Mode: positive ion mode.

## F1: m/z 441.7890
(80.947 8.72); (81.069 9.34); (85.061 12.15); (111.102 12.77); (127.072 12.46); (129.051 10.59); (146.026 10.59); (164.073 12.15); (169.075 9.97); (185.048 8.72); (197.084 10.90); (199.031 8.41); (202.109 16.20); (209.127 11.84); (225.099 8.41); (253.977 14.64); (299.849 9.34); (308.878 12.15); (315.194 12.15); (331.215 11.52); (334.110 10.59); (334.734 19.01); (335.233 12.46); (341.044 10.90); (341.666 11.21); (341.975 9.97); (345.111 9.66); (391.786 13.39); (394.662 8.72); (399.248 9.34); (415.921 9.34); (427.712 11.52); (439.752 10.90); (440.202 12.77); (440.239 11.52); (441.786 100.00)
No annotation. Observed at 2.4 min.

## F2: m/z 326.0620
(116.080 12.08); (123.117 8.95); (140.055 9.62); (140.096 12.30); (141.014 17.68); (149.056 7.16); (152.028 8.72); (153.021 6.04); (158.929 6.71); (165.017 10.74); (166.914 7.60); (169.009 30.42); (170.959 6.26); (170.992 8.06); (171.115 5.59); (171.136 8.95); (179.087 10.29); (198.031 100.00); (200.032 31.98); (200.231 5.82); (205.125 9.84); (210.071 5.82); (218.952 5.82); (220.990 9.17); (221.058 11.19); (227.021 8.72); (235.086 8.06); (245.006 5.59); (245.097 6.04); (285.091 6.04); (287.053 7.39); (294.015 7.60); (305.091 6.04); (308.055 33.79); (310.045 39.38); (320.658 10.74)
Unknown. Observed at 2.5 min.

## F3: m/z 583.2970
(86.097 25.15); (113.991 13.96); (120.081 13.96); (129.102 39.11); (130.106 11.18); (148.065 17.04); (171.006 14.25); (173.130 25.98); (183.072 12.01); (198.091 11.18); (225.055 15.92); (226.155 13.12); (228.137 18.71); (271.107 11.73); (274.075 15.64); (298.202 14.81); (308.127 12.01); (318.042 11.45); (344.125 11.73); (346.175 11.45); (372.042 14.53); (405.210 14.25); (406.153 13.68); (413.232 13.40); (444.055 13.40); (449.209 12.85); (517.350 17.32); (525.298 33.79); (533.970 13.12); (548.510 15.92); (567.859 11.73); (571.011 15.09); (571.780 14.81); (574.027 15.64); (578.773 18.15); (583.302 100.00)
Unknown. Observed at 2.7 min.

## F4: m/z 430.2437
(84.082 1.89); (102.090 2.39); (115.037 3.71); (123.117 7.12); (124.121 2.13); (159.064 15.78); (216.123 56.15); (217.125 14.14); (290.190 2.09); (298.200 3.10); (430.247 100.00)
No annotation. Observed at 2.7 min.

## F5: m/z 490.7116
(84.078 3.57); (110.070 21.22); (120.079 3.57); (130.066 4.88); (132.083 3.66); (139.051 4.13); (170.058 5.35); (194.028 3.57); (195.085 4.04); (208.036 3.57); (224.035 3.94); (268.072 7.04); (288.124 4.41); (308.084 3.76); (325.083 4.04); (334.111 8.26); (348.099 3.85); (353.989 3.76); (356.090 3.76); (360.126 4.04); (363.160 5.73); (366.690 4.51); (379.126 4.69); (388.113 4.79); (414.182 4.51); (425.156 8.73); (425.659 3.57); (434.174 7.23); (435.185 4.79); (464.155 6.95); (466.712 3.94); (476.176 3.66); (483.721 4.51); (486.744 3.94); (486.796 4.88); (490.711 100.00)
No confident match or formula. Observed at 2.8 min.

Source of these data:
Source: Homo sapiens
Instrument: maXis 4G
Preparation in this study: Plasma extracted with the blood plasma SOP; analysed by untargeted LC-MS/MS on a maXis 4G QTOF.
Clinical group: liver cirrhosis
Material: blood plasma
Data set: Nobel twin study blood plasma
